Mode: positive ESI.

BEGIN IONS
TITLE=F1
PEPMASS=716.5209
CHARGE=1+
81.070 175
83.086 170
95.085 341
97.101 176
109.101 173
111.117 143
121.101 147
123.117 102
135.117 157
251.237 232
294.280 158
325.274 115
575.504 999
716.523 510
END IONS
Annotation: [M+H]+ of PE 34:2, C39H74NO8P (rule-based lipid annotation). tR 21.2 min.
Annotated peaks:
81.070 = C6H9+
83.086 = C6H11+
95.085 = C7H11+
97.101 = C7H13+
109.101 = C8H13+
111.117 = C8H15+
121.101 = C9H13+
123.117 = C9H15+
135.117 = C10H15+
575.504 = C37H67O4+
716.523 = C39H75NO8P+ (precursor)

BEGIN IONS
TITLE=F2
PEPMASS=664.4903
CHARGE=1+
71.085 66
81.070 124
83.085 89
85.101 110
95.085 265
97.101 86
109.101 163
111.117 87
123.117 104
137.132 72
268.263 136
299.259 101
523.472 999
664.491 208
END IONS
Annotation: PE 30:0, C35H70NO8P, [M+H]+; phosphatidylethanolamine by its class-specific fragments. tR 21.3 min.
Annotated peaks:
71.085 = C5H11+
81.070 = C6H9+
83.085 = C6H11+
85.101 = C6H13+
95.085 = C7H11+
97.101 = C7H13+
109.101 = C8H13+
111.117 = C8H15+
123.117 = C9H15+
137.132 = C10H17+
268.263 = C17H34NO+
523.472 = C33H63O4+
664.491 = C35H71NO8P+ (precursor)

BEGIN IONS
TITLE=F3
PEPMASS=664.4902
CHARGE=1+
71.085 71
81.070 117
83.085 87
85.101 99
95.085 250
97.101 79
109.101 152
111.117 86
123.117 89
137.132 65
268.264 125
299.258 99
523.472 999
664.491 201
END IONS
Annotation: phosphatidylethanolamine; PE 30:0; C35H70NO8P; [M+H]+. tR 21.3 min.
Annotated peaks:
71.085 = C5H11+
81.070 = C6H9+
83.085 = C6H11+
85.101 = C6H13+
95.085 = C7H11+
97.101 = C7H13+
109.101 = C8H13+
111.117 = C8H15+
123.117 = C9H15+
137.132 = C10H17+
268.264 = C17H34NO+
523.472 = C33H63O4+
664.491 = C35H71NO8P+ (precursor)

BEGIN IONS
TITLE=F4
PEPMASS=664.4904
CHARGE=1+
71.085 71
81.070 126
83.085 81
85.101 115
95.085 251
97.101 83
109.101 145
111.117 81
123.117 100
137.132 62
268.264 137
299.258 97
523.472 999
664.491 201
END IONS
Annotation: phosphatidylethanolamine; PE 30:0; C35H70NO8P; [M+H]+. Sum composition; the individual chains are not resolved. tR 21.3 min.
Annotated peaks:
71.085 = C5H11+
81.070 = C6H9+
83.085 = C6H11+
85.101 = C6H13+
95.085 = C7H11+
97.101 = C7H13+
109.101 = C8H13+
111.117 = C8H15+
123.117 = C9H15+
137.132 = C10H17+
268.264 = C17H34NO+
299.258 = C18H35O3+
523.472 = C33H63O4+
664.491 = C35H71NO8P+ (precursor)

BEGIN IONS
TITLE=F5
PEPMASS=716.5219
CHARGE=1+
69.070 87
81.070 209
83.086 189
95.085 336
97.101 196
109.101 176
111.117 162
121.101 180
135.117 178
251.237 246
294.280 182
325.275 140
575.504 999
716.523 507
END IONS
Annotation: Fragments are those of a phosphatidylethanolamine. Mass fits PE 34:2, C39H74NO8P, as [M+H]+. Sum composition; the individual chains are not resolved. tR 21.4 min.
Annotated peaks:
69.070 = C5H9+
81.070 = C6H9+
83.086 = C6H11+
95.085 = C7H11+
97.101 = C7H13+
109.101 = C8H13+
111.117 = C8H15+
121.101 = C9H13+
135.117 = C10H15+
325.275 = C23H35N+•
575.504 = C37H67O4+
716.523 = C39H75NO8P+ (precursor)

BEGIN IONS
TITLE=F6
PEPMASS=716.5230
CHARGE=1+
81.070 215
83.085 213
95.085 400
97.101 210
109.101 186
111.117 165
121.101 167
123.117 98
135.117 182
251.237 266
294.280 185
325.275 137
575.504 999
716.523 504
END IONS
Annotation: Lipid: PE 34:2 (C39H74NO8P, [M+H]+). tR 21.4 min.
Annotated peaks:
81.070 = C6H9+
83.085 = C6H11+
95.085 = C7H11+
97.101 = C7H13+
109.101 = C8H13+
111.117 = C8H15+
121.101 = C9H13+
123.117 = C9H15+
135.117 = C10H15+
251.237 = C17H31O+
325.275 = C23H35N+•
575.504 = C37H67O4+
716.523 = C39H75NO8P+ (precursor)

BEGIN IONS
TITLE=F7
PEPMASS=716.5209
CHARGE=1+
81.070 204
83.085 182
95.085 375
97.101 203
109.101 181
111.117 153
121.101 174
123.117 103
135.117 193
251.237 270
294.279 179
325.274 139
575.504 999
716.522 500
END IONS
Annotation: Level 3: PE 34:2 | C39H74NO8P | [M+H]+. Only the total of carbons and double bonds is known. tR 21.4 min.
Annotated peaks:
81.070 = C6H9+
83.085 = C6H11+
95.085 = C7H11+
97.101 = C7H13+
109.101 = C8H13+
111.117 = C8H15+
121.101 = C9H13+
123.117 = C9H15+
135.117 = C10H15+
251.237 = C17H31O+
294.279 = C19H36NO+
325.274 = C20H37O3+
575.504 = C37H67O4+
716.522 = C39H75NO8P+ (precursor)

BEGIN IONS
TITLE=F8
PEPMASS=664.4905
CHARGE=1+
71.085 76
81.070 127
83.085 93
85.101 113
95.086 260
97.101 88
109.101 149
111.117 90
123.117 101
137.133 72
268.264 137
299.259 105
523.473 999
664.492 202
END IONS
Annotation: Level 3: PE 30:0 | C35H70NO8P | [M+H]+. tR 21.5 min.
Annotated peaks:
71.085 = C5H11+
81.070 = C6H9+
83.085 = C6H11+
85.101 = C6H13+
95.086 = C7H11+
97.101 = C7H13+
109.101 = C8H13+
111.117 = C8H15+
123.117 = C9H15+
137.133 = C10H17+
523.473 = C33H63O4+
664.492 = C35H71NO8P+ (precursor)

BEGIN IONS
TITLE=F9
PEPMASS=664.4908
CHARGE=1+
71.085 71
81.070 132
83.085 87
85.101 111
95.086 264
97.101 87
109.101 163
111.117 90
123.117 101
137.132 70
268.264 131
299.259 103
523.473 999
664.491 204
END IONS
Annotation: Level 3: PE 30:0 | C35H70NO8P | [M+H]+. tR 21.5 min.
Annotated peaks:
71.085 = C5H11+
81.070 = C6H9+
83.085 = C6H11+
85.101 = C6H13+
95.086 = C7H11+
97.101 = C7H13+
109.101 = C8H13+
111.117 = C8H15+
123.117 = C9H15+
137.132 = C10H17+
523.473 = C33H63O4+
664.491 = C35H71NO8P+ (precursor)

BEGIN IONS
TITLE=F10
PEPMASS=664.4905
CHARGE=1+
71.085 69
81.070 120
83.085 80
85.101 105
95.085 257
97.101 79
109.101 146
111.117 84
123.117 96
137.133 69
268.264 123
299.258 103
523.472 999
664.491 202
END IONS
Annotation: PE 30:0, C35H70NO8P, [M+H]+; phosphatidylethanolamine by its class-specific fragments. tR 21.5 min.
Annotated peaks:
71.085 = C5H11+
81.070 = C6H9+
83.085 = C6H11+
85.101 = C6H13+
95.085 = C7H11+
97.101 = C7H13+
109.101 = C8H13+
111.117 = C8H15+
123.117 = C9H15+
137.133 = C10H17+
523.472 = C33H63O4+
664.491 = C35H71NO8P+ (precursor)

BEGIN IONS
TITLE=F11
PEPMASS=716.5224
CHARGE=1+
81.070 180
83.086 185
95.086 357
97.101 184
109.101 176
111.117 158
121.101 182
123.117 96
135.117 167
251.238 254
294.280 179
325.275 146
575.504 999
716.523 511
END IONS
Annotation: [M+H]+ of PE 34:2, C39H74NO8P (rule-based lipid annotation). tR 21.6 min.
Annotated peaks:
81.070 = C6H9+
83.086 = C6H11+
95.086 = C7H11+
97.101 = C7H13+
109.101 = C8H13+
111.117 = C8H15+
121.101 = C9H13+
123.117 = C9H15+
135.117 = C10H15+
325.275 = C23H35N+•
575.504 = C37H67O4+
716.523 = C39H75NO8P+ (precursor)

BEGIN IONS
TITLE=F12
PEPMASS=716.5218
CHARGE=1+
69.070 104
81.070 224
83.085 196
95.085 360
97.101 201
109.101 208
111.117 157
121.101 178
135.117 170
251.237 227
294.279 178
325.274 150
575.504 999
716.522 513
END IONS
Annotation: Lipid: PE 34:2 (C39H74NO8P, [M+H]+). Only the total of carbons and double bonds is known. tR 21.6 min.
Annotated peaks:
69.070 = C5H9+
81.070 = C6H9+
83.085 = C6H11+
95.085 = C7H11+
97.101 = C7H13+
109.101 = C8H13+
111.117 = C8H15+
121.101 = C9H13+
135.117 = C10H15+
251.237 = C17H31O+
294.279 = C19H36NO+
325.274 = C23H35N+•
575.504 = C37H67O4+
716.522 = C39H75NO8P+ (precursor)

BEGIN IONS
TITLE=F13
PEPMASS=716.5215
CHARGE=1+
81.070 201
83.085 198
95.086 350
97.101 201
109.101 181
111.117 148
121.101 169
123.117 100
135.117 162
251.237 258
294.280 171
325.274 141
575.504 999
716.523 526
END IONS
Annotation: Fragments are those of a phosphatidylethanolamine. Mass fits PE 34:2, C39H74NO8P, as [M+H]+. Only the total of carbons and double bonds is known. tR 21.6 min.
Annotated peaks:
81.070 = C6H9+
83.085 = C6H11+
95.086 = C7H11+
97.101 = C7H13+
109.101 = C8H13+
111.117 = C8H15+
121.101 = C9H13+
123.117 = C9H15+
135.117 = C10H15+
325.274 = C23H35N+•
716.523 = C39H75NO8P+ (precursor)

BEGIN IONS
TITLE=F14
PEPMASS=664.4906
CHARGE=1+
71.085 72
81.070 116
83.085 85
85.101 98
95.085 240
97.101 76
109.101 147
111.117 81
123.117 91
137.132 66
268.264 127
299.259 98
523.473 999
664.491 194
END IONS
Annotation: PE 30:0, C35H70NO8P, [M+H]+; phosphatidylethanolamine by its class-specific fragments. tR 21.7 min.
Annotated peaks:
71.085 = C5H11+
81.070 = C6H9+
83.085 = C6H11+
85.101 = C6H13+
95.085 = C7H11+
97.101 = C7H13+
109.101 = C8H13+
111.117 = C8H15+
123.117 = C9H15+
137.132 = C10H17+
268.264 = C17H34NO+
523.473 = C33H63O4+
664.491 = C35H71NO8P+ (precursor)

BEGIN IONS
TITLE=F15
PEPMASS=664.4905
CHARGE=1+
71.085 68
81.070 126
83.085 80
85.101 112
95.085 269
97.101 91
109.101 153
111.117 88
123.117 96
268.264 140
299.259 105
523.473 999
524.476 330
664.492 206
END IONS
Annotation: PE 30:0, C35H70NO8P, [M+H]+; phosphatidylethanolamine by its class-specific fragments. Sum composition; the individual chains are not resolved. tR 21.7 min.
Annotated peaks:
71.085 = C5H11+
81.070 = C6H9+
83.085 = C6H11+
85.101 = C6H13+
95.085 = C7H11+
97.101 = C7H13+
109.101 = C8H13+
111.117 = C8H15+
123.117 = C9H15+
523.473 = C33H63O4+
664.492 = C35H71NO8P+ (precursor)

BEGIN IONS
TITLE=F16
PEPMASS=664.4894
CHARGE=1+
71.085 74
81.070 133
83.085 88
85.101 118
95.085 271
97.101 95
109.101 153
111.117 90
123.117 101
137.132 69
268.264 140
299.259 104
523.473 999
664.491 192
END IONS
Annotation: PE 30:0, C35H70NO8P, [M+H]+; phosphatidylethanolamine by its class-specific fragments. Only the total of carbons and double bonds is known. tR 21.7 min.
Annotated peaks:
71.085 = C5H11+
81.070 = C6H9+
83.085 = C6H11+
85.101 = C6H13+
95.085 = C7H11+
97.101 = C7H13+
109.101 = C8H13+
111.117 = C8H15+
123.117 = C9H15+
137.132 = C10H17+
268.264 = C17H34NO+
523.473 = C33H63O4+
664.491 = C35H71NO8P+ (precursor)

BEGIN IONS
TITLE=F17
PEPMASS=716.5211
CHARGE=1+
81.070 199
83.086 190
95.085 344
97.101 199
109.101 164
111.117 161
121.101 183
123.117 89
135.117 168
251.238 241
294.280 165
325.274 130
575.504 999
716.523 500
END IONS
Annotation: Lipid: PE 34:2 (C39H74NO8P, [M+H]+). Sum composition; the individual chains are not resolved. tR 21.8 min.
Annotated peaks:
81.070 = C6H9+
83.086 = C6H11+
95.085 = C7H11+
97.101 = C7H13+
109.101 = C8H13+
111.117 = C8H15+
121.101 = C9H13+
123.117 = C9H15+
135.117 = C10H15+
575.504 = C37H67O4+
716.523 = C39H75NO8P+ (precursor)

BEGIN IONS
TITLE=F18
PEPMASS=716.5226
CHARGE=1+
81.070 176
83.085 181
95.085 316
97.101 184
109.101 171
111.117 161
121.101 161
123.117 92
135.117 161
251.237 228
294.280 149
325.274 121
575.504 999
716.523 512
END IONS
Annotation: Lipid: PE 34:2 (C39H74NO8P, [M+H]+). tR 21.8 min.
Annotated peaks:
81.070 = C6H9+
83.085 = C6H11+
95.085 = C7H11+
97.101 = C7H13+
109.101 = C8H13+
111.117 = C8H15+
121.101 = C9H13+
123.117 = C9H15+
135.117 = C10H15+
251.237 = C17H31O+
325.274 = C20H37O3+
575.504 = C37H67O4+
716.523 = C39H75NO8P+ (precursor)

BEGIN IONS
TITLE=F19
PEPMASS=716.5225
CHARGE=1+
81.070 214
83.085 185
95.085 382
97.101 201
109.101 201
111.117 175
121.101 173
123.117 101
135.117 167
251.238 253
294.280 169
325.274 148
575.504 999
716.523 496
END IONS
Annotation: phosphatidylethanolamine; PE 34:2; C39H74NO8P; [M+H]+. tR 21.8 min.
Annotated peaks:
81.070 = C6H9+
83.085 = C6H11+
95.085 = C7H11+
97.101 = C7H13+
109.101 = C8H13+
111.117 = C8H15+
121.101 = C9H13+
123.117 = C9H15+
135.117 = C10H15+
325.274 = C23H35N+•
716.523 = C39H75NO8P+ (precursor)

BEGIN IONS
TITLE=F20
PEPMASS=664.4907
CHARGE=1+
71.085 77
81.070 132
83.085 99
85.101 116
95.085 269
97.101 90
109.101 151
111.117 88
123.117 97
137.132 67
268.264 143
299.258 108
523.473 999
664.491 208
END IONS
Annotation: Fragments are those of a phosphatidylethanolamine. Mass fits PE 30:0, C35H70NO8P, as [M+H]+. tR 21.9 min.
Annotated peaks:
71.085 = C5H11+
81.070 = C6H9+
83.085 = C6H11+
85.101 = C6H13+
95.085 = C7H11+
97.101 = C7H13+
109.101 = C8H13+
111.117 = C8H15+
123.117 = C9H15+
137.132 = C10H17+
523.473 = C33H63O4+
664.491 = C35H71NO8P+ (precursor)

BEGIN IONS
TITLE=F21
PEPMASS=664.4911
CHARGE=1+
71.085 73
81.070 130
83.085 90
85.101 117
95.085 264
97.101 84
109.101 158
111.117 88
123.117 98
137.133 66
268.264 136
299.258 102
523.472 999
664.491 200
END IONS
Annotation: PE 30:0, C35H70NO8P, [M+H]+; phosphatidylethanolamine by its class-specific fragments. tR 21.9 min.
Annotated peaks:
71.085 = C5H11+
81.070 = C6H9+
83.085 = C6H11+
85.101 = C6H13+
95.085 = C7H11+
97.101 = C7H13+
109.101 = C8H13+
111.117 = C8H15+
123.117 = C9H15+
137.133 = C10H17+
299.258 = C18H35O3+
523.472 = C33H63O4+
664.491 = C35H71NO8P+ (precursor)

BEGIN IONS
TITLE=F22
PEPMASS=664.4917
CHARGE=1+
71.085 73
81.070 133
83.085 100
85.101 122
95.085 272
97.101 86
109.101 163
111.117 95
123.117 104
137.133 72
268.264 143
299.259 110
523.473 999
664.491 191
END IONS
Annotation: Level 3: PE 30:0 | C35H70NO8P | [M+H]+. Sum composition; the individual chains are not resolved. tR 21.9 min.
Annotated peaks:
71.085 = C5H11+
81.070 = C6H9+
83.085 = C6H11+
85.101 = C6H13+
95.085 = C7H11+
97.101 = C7H13+
109.101 = C8H13+
111.117 = C8H15+
123.117 = C9H15+
137.133 = C10H17+
664.491 = C35H71NO8P+ (precursor)

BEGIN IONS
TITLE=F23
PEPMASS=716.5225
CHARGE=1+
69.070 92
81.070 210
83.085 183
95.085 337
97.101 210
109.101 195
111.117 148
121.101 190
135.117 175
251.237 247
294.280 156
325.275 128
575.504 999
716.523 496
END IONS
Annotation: Lipid: PE 34:2 (C39H74NO8P, [M+H]+). Sum composition; the individual chains are not resolved. tR 22.0 min.
Annotated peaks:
69.070 = C5H9+
81.070 = C6H9+
83.085 = C6H11+
95.085 = C7H11+
97.101 = C7H13+
109.101 = C8H13+
111.117 = C8H15+
121.101 = C9H13+
135.117 = C10H15+
325.275 = C23H35N+•
575.504 = C37H67O4+
716.523 = C39H75NO8P+ (precursor)

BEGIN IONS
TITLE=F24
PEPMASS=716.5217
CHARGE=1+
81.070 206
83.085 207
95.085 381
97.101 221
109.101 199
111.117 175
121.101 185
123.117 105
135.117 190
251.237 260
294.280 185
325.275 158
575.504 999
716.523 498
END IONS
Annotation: phosphatidylethanolamine; PE 34:2; C39H74NO8P; [M+H]+. Only the total of carbons and double bonds is known. tR 22.0 min.
Annotated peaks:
81.070 = C6H9+
83.085 = C6H11+
95.085 = C7H11+
97.101 = C7H13+
109.101 = C8H13+
111.117 = C8H15+
121.101 = C9H13+
123.117 = C9H15+
135.117 = C10H15+
325.275 = C23H35N+•
716.523 = C39H75NO8P+ (precursor)

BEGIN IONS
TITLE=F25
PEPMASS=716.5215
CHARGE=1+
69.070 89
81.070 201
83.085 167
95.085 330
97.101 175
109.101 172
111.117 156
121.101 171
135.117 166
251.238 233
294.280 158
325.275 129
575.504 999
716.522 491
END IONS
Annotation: PE 34:2, C39H74NO8P, [M+H]+; phosphatidylethanolamine by its class-specific fragments. Sum composition; the individual chains are not resolved. tR 22.1 min.
Annotated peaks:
69.070 = C5H9+
81.070 = C6H9+
83.085 = C6H11+
95.085 = C7H11+
97.101 = C7H13+
109.101 = C8H13+
111.117 = C8H15+
121.101 = C9H13+
135.117 = C10H15+
325.275 = C23H35N+•
575.504 = C37H67O4+
716.522 = C39H75NO8P+ (precursor)

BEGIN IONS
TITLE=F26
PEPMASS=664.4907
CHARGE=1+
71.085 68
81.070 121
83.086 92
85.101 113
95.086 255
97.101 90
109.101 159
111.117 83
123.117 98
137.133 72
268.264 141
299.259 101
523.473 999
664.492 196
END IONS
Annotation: Level 3: PE 30:0 | C35H70NO8P | [M+H]+. Sum composition; the individual chains are not resolved. tR 22.1 min.
Annotated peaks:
71.085 = C5H11+
81.070 = C6H9+
83.086 = C6H11+
85.101 = C6H13+
95.086 = C7H11+
97.101 = C7H13+
109.101 = C8H13+
111.117 = C8H15+
123.117 = C9H15+
137.133 = C10H17+
664.492 = C35H71NO8P+ (precursor)

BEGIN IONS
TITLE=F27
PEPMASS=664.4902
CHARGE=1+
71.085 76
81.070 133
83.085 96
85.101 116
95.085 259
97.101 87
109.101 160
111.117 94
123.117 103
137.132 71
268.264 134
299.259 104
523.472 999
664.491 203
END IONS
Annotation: Lipid: PE 30:0 (C35H70NO8P, [M+H]+). Sum composition; the individual chains are not resolved. tR 22.1 min.
Annotated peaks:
71.085 = C5H11+
81.070 = C6H9+
83.085 = C6H11+
85.101 = C6H13+
95.085 = C7H11+
97.101 = C7H13+
109.101 = C8H13+
111.117 = C8H15+
123.117 = C9H15+
137.132 = C10H17+
268.264 = C17H34NO+
523.472 = C33H63O4+
664.491 = C35H71NO8P+ (precursor)

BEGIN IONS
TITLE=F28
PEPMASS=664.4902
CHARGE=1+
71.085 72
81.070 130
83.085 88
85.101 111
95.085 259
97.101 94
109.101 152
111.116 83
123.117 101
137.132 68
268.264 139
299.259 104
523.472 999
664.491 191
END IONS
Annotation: Lipid: PE 30:0 (C35H70NO8P, [M+H]+). Sum composition; the individual chains are not resolved. tR 22.1 min.
Annotated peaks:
71.085 = C5H11+
81.070 = C6H9+
83.085 = C6H11+
85.101 = C6H13+
95.085 = C7H11+
97.101 = C7H13+
109.101 = C8H13+
111.116 = C8H15+
123.117 = C9H15+
137.132 = C10H17+
523.472 = C33H63O4+
664.491 = C35H71NO8P+ (precursor)

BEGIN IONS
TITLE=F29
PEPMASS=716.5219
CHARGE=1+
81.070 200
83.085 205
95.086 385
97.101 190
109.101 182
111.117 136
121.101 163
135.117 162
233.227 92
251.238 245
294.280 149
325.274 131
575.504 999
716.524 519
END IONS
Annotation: phosphatidylethanolamine; PE 34:2; C39H74NO8P; [M+H]+. Sum composition; the individual chains are not resolved. tR 22.3 min.
Annotated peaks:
81.070 = C6H9+
83.085 = C6H11+
95.086 = C7H11+
97.101 = C7H13+
109.101 = C8H13+
111.117 = C8H15+
121.101 = C9H13+
135.117 = C10H15+
233.227 = C17H29+
325.274 = C23H35N+•
716.524 = C39H75NO8P+ (precursor)

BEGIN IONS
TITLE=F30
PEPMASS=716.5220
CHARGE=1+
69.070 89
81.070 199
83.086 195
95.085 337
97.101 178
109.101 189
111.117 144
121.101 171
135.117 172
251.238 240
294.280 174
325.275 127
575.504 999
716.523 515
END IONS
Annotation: Lipid: PE 34:2 (C39H74NO8P, [M+H]+). Only the total of carbons and double bonds is known. tR 22.3 min.
Annotated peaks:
69.070 = C5H9+
81.070 = C6H9+
83.086 = C6H11+
95.085 = C7H11+
97.101 = C7H13+
109.101 = C8H13+
111.117 = C8H15+
121.101 = C9H13+
135.117 = C10H15+
325.275 = C23H35N+•
716.523 = C39H75NO8P+ (precursor)

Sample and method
Organism: Pleionea
Mass spectrometer: impact II
Preparation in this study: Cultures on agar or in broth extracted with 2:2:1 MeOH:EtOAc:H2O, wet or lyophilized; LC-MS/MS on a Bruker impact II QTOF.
Medium: broth
Strain: CnH1-48
Extract: Lyophilized
Title: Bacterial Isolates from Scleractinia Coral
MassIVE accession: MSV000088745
